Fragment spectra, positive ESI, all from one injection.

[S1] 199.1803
strong (>30%): 74.0970 [C4H12N+]
medium (5-30%): 72.0447 [C3H6NO+] 83.0859 [C6H11+] 100.0760 [C5H10NO+] 199.1804 [C11H23N2O+ precursor]
weak (<5%): 55.0548 69.0705 76.9003
What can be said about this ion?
Ion C11H23N2O+, likely [M+H]+ of C11H22N2O; structure open. Retention 0.4 min.
Structure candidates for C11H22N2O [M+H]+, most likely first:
3-cyclohexyl-1,1-diethylurea, CCN(CC)C(=O)NC1CCCCC1 20%
none of these 80%

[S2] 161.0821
strong (>30%): 68.0500 [C4H6N+] 93.0451 [C5H5N2+] 96.0448 120.0557 [C6H6N3+] 133.0647 161.0820 [C8H9N4+ precursor]
medium (5-30%): 54.0344 [C3H4N+] 66.0344 [C4H4N+] 67.0297 [C3H3N2+] 69.0453 [C3H5N2+] 79.0296 [C4H3N2+] 92.0499 [C6H6N+] 95.0609 [C5H7N2+] 107.0607 [C6H7N2+] 108.0557 [C5H6N3+] 111.0555 119.0607 [C7H7N2+] 119.0859 121.0638 [C6H7N3+•] 134.0712 [C7H8N3+] 136.0503
weak (<5%): 52.0189 56.0500 57.0455 80.0373 80.0500 [C5H6N+] 81.0451 84.0807 94.0402 [C4H4N3+] 94.0529 105.0450 [C6H5N2+] 105.0701 133.1004 137.0594 144.0555 [C8H6N3+] 146.0584
Identity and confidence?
Composition C8H9N4+; not identified further. Retention 0.1 min.

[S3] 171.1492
strong (>30%): 72.0450 [C3H6NO+] 89.0714 [C3H9N2O+] 171.1491 [C9H19N2O+ precursor]
medium (5-30%): 55.0549 [C4H7+] 83.0860 [C6H11+]
weak (<5%): 69.0703 84.0448
Best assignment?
Ion C9H19N2O+, likely [M+H]+ of C9H18N2O; structure open. Retention 0.2 min.
Structure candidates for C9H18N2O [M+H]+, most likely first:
3-Cyclohexyl-1,1-dimethylurea, CN(C)C(=O)NC1CCCCC1 28%
none of these 72%

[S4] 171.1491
strong (>30%): 72.0450 [C3H6NO+] 89.0714 [C3H9N2O+] 171.1492 [C9H19N2O+ precursor]
medium (5-30%): 55.0548 [C4H7+] 83.0860 [C6H11+]
weak (<5%): 69.0703 84.0448 94.0610
Identity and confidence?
Ion C9H19N2O+, likely [M+H]+ of C9H18N2O; structure open. Retention 0.5 min.
Structure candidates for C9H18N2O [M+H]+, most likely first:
3-Cyclohexyl-1,1-dimethylurea, CN(C)C(=O)NC1CCCCC1 28%
none of these 72%

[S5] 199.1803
strong (>30%): 74.0970 [C4H12N+]
medium (5-30%): 72.0451 [C3H6NO+] 83.0856 [C6H11+] 100.0761 [C5H10NO+] 199.1806 [C11H23N2O+ precursor]
weak (<5%): 55.0549 69.0705 83.0645
Best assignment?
Ion C11H23N2O+, likely [M+H]+ of C11H22N2O; structure open. Retention 0.3 min.
Structure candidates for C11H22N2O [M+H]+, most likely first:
3-cyclohexyl-1,1-diethylurea, CCN(CC)C(=O)NC1CCCCC1 20%
none of these 80%

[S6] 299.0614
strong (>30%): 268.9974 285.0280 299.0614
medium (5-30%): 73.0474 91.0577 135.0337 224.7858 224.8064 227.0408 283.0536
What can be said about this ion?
Not annotated. Retention 0.3 min.

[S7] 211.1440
strong (>30%): 70.0657 [C4H8N+] 86.0969 [C5H12N+] 98.0604 [C5H8NO+] 141.1021 [C7H13N2O+] 211.1439 [C11H19N2O2+ precursor]
medium (5-30%): 69.0703 [C5H9+] 72.0812 [C4H10N+] 78.0830 84.0448 [C4H6NO+] 85.0403 [C3H5N2O+] 96.0810 [C6H10N+] 113.1074 [C6H13N2+] 138.0908 [C8H12NO+] 138.1274 [C9H16N+] 144.9606 169.0972 [C8H13N2O2+] 183.1125 [C9H15N2O2+] 183.1487 [C10H19N2O+] 200.9189
weak (<5%): 54.9789 86.0607 [C4H8NO+] 206.1506
What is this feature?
Ion C11H19N2O2+, likely [M+H]+ of C11H18N2O2; structure open. Retention 0.5 min.
Structure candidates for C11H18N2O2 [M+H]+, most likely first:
Cyclo(proline-leucine), CC(C)CC1NC(=O)C2CCCN2C1=O 22%
none of these 78%

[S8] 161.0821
strong (>30%): 68.0501 [C4H6N+] 93.0451 [C5H5N2+] 96.0447 120.0557 [C6H6N3+] 133.0648 161.0817 [C8H9N4+ precursor]
medium (5-30%): 52.0187 [C3H2N+] 54.0345 [C3H4N+] 66.0343 [C4H4N+] 67.0296 [C3H3N2+] 69.0451 [C3H5N2+] 79.0296 [C4H3N2+] 80.0496 [C5H6N+] 81.0451 [C4H5N2+] 92.0500 [C6H6N+] 94.0521 95.0608 [C5H7N2+] 105.0700 107.0603 [C6H7N2+] 108.0561 [C5H6N3+] 111.0553 119.0604 [C7H7N2+] 119.0855 121.0634 [C6H7N3+•] 134.0711 136.0504
weak (<5%): 57.0453 78.0343 79.0422 91.0542 94.0399 [C4H4N3+] 100.1015 105.0443 118.0405 144.0554
What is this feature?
Composition C8H9N4+; not identified further. Retention 0.2 min.

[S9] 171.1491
strong (>30%): 72.0450 [C3H6NO+] 89.0714 [C3H9N2O+] 171.1491 [C9H19N2O+ precursor]
medium (5-30%): 55.0549 [C4H7+] 83.0859 [C6H11+]
weak (<5%): 84.0448
What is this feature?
Ion C9H19N2O+, likely [M+H]+ of C9H18N2O; structure open. Retention 0.3 min.
Structure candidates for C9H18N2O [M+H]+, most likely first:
3-Cyclohexyl-1,1-dimethylurea, CN(C)C(=O)NC1CCCCC1 28%
none of these 72%

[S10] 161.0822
strong (>30%): 68.0501 [C4H6N+] 93.0451 [C5H5N2+] 96.0448 120.0557 [C6H6N3+] 121.0635 [C6H7N3+•] 133.0648 161.0822 [C8H9N4+ precursor]
medium (5-30%): 54.0345 [C3H4N+] 66.0345 [C4H4N+] 67.0297 [C3H3N2+] 69.0453 [C3H5N2+] 79.0297 [C4H3N2+] 80.0502 [C5H6N+] 92.0500 [C6H6N+] 95.0608 [C5H7N2+] 107.0606 [C6H7N2+] 108.0560 [C5H6N3+] 111.0556 119.0606 [C7H7N2+] 119.0858 134.0714 [C7H8N3+] 136.0504
weak (<5%): 52.0189 91.0547 94.0403 [C4H4N3+] 105.0453 110.0600 137.0586 144.0546
Best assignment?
Composition C8H9N4+; not identified further. Retention 0.5 min.

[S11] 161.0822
strong (>30%): 68.0501 [C4H6N+] 93.0451 [C5H5N2+] 120.0557 [C6H6N3+] 133.0648 161.0816 [C8H9N4+ precursor]
medium (5-30%): 54.0345 [C3H4N+] 66.0342 [C4H4N+] 67.0295 [C3H3N2+] 69.0451 [C3H5N2+] 78.0340 [C5H4N+] 79.0296 [C4H3N2+] 80.0498 [C5H6N+] 92.0495 [C6H6N+] 94.0399 [C4H4N3+] 95.0608 [C5H7N2+] 96.0446 105.0699 108.0554 [C5H6N3+] 111.0552 119.0602 [C7H7N2+] 121.0636 [C6H7N3+•] 134.0712 [C7H8N3+] 136.0502
weak (<5%): 79.0419 84.9538 91.0545 91.9819 105.0446 107.0607 [C6H7N2+] 110.0597 119.0859
What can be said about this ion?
Composition C8H9N4+; not identified further. Retention 0.3 min.

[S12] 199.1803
strong (>30%): 74.0970 [C4H12N+] 100.0760 [C5H10NO+]
medium (5-30%): 72.0451 [C3H6NO+] 83.0860 [C6H11+] 199.1803 [C11H23N2O+ precursor]
weak (<5%): 55.0550
Best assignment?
Ion C11H23N2O+, likely [M+H]+ of C11H22N2O; structure open. Retention 0.1 min.
Structure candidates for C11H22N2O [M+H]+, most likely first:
3-cyclohexyl-1,1-diethylurea, CCN(CC)C(=O)NC1CCCCC1 20%
none of these 80%

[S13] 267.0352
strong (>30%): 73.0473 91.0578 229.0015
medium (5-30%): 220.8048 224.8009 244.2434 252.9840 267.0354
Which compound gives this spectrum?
Unassigned. Retention 0.5 min.

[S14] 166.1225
strong (>30%): 166.1225 [C10H16NO+ precursor]
medium (5-30%): 93.0700 [C7H9+] 94.0656 [C6H8N+] 107.0856 [C8H11+]
Best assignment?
Composition C10H16NO+; not identified further. Retention 0.1 min.

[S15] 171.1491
strong (>30%): 72.0449 [C3H6NO+] 89.0714 [C3H9N2O+] 171.1491 [C9H19N2O+ precursor]
medium (5-30%): 55.0549 [C4H7+] 83.0860 [C6H11+] 84.0448 [C4H6NO+]
weak (<5%): 69.0704
Identity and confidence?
Ion C9H19N2O+, likely [M+H]+ of C9H18N2O; structure open. Retention 0.0 min.
Structure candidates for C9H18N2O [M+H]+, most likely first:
3-Cyclohexyl-1,1-dimethylurea, CN(C)C(=O)NC1CCCCC1 28%
none of these 72%

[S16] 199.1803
strong (>30%): 74.0970 [C4H12N+]
medium (5-30%): 72.0448 [C3H6NO+] 83.0858 [C6H11+] 100.0761 [C5H10NO+] 199.1807 [C11H23N2O+ precursor]
weak (<5%): 69.0703 [C5H9+] 119.0071
Identity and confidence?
Ion C11H23N2O+, likely [M+H]+ of C11H22N2O; structure open. Class: Organic carbonic acids and derivatives. Retention 0.2 min.
Structure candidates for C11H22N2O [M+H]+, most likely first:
3-cyclohexyl-1,1-diethylurea, CCN(CC)C(=O)NC1CCCCC1 20%
none of these 80%

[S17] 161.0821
strong (>30%): 68.0501 [C4H6N+] 93.0452 [C5H5N2+] 120.0558 [C6H6N3+] 133.0648 161.0818 [C8H9N4+ precursor]
medium (5-30%): 54.0345 [C3H4N+] 66.0344 [C4H4N+] 67.0296 [C3H3N2+] 69.0452 [C3H5N2+] 79.0296 [C4H3N2+] 92.0496 [C6H6N+] 94.0402 [C4H4N3+] 94.0526 95.0608 [C5H7N2+] 96.0448 105.0698 107.0604 [C6H7N2+] 108.0559 [C5H6N3+] 111.0552 119.0605 [C7H7N2+] 121.0637 [C6H7N3+•] 134.0717 [C7H8N3+] 136.0500
weak (<5%): 52.0189 78.0343 80.0369 80.0501 88.0218 90.0362 105.0449 [C6H5N2+] 110.0598 144.0551 [C8H6N3+]
What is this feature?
Composition C8H9N4+; not identified further. Retention 0.4 min.

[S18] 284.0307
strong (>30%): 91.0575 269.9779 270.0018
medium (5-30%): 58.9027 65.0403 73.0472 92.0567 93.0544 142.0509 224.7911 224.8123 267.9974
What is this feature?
Not annotated. Retention 0.2 min.

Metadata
Organism or sample type: Bacillus subtilis
MS platform: Q Exactive HF
Preparation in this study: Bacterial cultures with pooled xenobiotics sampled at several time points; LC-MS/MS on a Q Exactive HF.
Run details: time: time point 4; method: Q Exactive HF
Data set: 20220524 ChemProp2 Xenobiotic Metabolism Experiment 2
